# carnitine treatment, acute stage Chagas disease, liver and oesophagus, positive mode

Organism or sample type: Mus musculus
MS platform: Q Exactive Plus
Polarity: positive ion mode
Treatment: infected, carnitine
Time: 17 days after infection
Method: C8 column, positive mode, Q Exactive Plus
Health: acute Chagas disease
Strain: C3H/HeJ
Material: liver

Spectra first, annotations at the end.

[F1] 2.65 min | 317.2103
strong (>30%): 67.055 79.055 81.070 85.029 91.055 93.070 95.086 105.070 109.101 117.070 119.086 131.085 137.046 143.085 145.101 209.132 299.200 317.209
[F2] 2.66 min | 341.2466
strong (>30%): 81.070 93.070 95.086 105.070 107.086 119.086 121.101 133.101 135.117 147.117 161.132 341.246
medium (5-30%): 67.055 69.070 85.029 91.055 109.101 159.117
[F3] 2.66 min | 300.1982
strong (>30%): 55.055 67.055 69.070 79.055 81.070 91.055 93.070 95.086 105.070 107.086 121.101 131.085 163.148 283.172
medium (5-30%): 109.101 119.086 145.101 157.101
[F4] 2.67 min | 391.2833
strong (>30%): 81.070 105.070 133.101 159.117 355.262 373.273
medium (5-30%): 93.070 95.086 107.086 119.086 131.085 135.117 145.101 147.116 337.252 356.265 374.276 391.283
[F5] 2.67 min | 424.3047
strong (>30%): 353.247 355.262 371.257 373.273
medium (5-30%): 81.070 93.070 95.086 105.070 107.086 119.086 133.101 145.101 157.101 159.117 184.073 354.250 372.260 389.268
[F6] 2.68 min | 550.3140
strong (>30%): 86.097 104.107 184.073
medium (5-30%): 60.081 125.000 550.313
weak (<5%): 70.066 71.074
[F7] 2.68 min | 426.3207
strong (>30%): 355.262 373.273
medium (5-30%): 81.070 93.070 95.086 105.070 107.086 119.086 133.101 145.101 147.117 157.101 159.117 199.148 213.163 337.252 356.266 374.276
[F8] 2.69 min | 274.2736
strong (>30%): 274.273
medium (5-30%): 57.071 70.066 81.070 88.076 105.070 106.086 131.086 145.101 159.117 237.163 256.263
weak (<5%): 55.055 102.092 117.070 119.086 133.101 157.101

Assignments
F1 (317.2103): Level 3: C20H28O3 | [M+H]+ | 9-hydroxy-1,4a-dimethyl-7-propan-2-yl-2,3,4,9,10,10a-hexahydrophenanthrene-1-carboxylic acid or isomer | c1(C(C)C)ccc2c(c1)C(O)CC1C(C)(C(=O)O)CCCC21C The isomer 7-ethenyl-1,4a,7-trimethyl-6-oxo-2,3,4,8,8a,9,10,10a-octahydrophenanthrene-1-carboxylic acid (C=CC1(C)CC2CCC3C(C)(C(=O)O)CCCC3(C)C2=CC1=O) fits about as well. Compound class: Lipids and lipid-like molecules / Prenol lipids.
Peak formulas, by exact mass: m/z 317.209 C20H29O3+ precursor; m/z 145.101 C11H13+ (loss of C9H16O3); m/z 143.085 C11H11+ (loss of C9H18O3); m/z 131.085 C10H11+ (loss of C10H18O3); m/z 119.086 C9H11+ (loss of C11H18O3); m/z 117.070 C9H9+; m/z 109.101 C8H13+; m/z 105.070 C8H9+; m/z 95.086 C7H11+; m/z 93.070 C7H9+; m/z 91.055 C7H7+; m/z 81.070 C6H9+; m/z 79.055 C6H7+; m/z 67.055 C5H7+
F2 (341.2466): Ion formula C23H33O2+; adduct and structure open. Estimated probability 0.98.
Peak formulas, by exact mass: m/z 341.246 C23H33O2+ precursor; m/z 161.132 C12H17+ (loss of C11H16O2); m/z 159.117 C12H15+ (loss of C11H18O2); m/z 147.117 C11H15+ (loss of C12H18O2); m/z 135.117 C10H15+; m/z 133.101 C10H13+; m/z 121.101 C9H13+; m/z 119.086 C9H11+; m/z 109.101 C8H13+; m/z 107.086 C8H11+; m/z 105.070 C8H9+; m/z 95.086 C7H11+; m/z 93.070 C7H9+; m/z 91.055 C7H7+; m/z 85.029 C4H5O2+; m/z 81.070 C6H9+; m/z 69.070 C5H9+; m/z 67.055 C5H7+
F3 (300.1982): Ion formula C16H30NO2S+; adduct and structure open.
Peak formulas, by exact mass: m/z 283.172 C16H27O2S+ (loss of NH3); m/z 163.148 C12H19+ (loss of C4H11NO2S); m/z 157.101 C12H13+ (loss of C4H17NO2S); m/z 145.101 C11H13+ (loss of C5H17NO2S); m/z 131.085 C10H11+ (loss of C6H19NO2S); m/z 121.101 C9H13+ (loss of C7H17NO2S); m/z 119.086 C9H11+ (loss of C7H19NO2S); m/z 109.101 C8H13+ (loss of C8H17NO2S); m/z 107.086 C8H11+ (loss of C8H19NO2S); m/z 105.070 C8H9+ (loss of C8H21NO2S); m/z 95.086 C7H11+; m/z 93.070 C7H9+; m/z 91.055 C7H7+; m/z 81.070 C6H9+; m/z 79.055 C6H7+; m/z 69.070 C5H9+; m/z 67.055 C5H7+; m/z 55.055 C4H7+
F4 (391.2833): Ion formula C24H39O4+; adduct and structure open. Class: Steroids and steroid derivatives.
Peak formulas, by exact mass: m/z 391.283 C24H39O4+ precursor; m/z 373.273 C24H37O3+ (loss of H2O); m/z 355.262 C24H35O2+ (loss of 2 H2O); m/z 337.252 C24H33O+ (loss of 3 H2O); m/z 159.117 C12H15+; m/z 147.116 C11H15+; m/z 145.101 C11H13+; m/z 135.117 C10H15+; m/z 133.101 C10H13+; m/z 131.085 C10H11+; m/z 119.086 C9H11+; m/z 107.086 C8H11+; m/z 105.070 C8H9+; m/z 95.086 C7H11+; m/z 93.070 C7H9+; m/z 81.070 C6H9+
F5 (424.3047): Ion formula C24H42NO5+; adduct and structure open. Class: Steroids and steroid derivatives. Estimated probability 1.00.
Peak formulas, by exact mass: m/z 389.268 C24H37O4+ (loss of H2O + NH3); m/z 371.257 C24H35O3+ (loss of 2 H2O + NH3); m/z 353.247 C24H33O2+ (loss of H9NO3); m/z 184.073 C9H12O4+•; m/z 159.117 C12H15+; m/z 157.101 C12H13+; m/z 145.101 C11H13+; m/z 133.101 C10H13+; m/z 119.086 C9H11+; m/z 107.086 C8H11+; m/z 105.070 C8H9+; m/z 95.086 C7H11+; m/z 93.070 C7H9+; m/z 81.070 C6H9+
F6 (550.3140): Ion formula C26H49NO9P+; adduct and structure open.
Peak formulas, by exact mass: m/z 550.313 C26H49NO9P+ precursor; m/z 184.073 C5H15NO4P+; m/z 125.000 C2H6O4P+; m/z 104.107 C5H14NO+; m/z 86.097 C5H12N+; m/z 70.066 C4H8N+; m/z 60.081 C3H10N+
F7 (426.3207): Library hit: cholic acid; C24H40O5; [M+NH4]+; CC(CCC(=O)O)C1CCC2C3C(O)CC4CC(O)CCC4(C)C3CC(O)C12C. Compound class: Lipids and lipid-like molecules / Steroids and steroid derivatives.
Peak formulas, by exact mass: m/z 373.273 C24H37O3+ (loss of 2 H2O + NH3); m/z 355.262 C24H35O2+ (loss of H9NO3); m/z 337.252 C24H33O+ (loss of H11NO4); m/z 213.163 C16H21+; m/z 199.148 C15H19+; m/z 159.117 C12H15+; m/z 157.101 C12H13+; m/z 147.117 C11H15+; m/z 145.101 C11H13+; m/z 133.101 C10H13+; m/z 119.086 C9H11+; m/z 107.086 C8H11+; m/z 105.070 C8H9+; m/z 95.086 C7H11+; m/z 93.070 C7H9+; m/z 81.070 C6H9+
F8 (274.2736): Ion formula C16H36NO2+; adduct and structure open. Class: Fatty Acyls. Estimated probability 1.00.
Peak formulas, by exact mass: m/z 274.273 C16H36NO2+ precursor; m/z 256.263 C16H34NO+ (loss of H2O); m/z 81.070 C6H9+ (loss of C10H27NO2); m/z 57.071 C4H9+; m/z 55.055 C4H7+
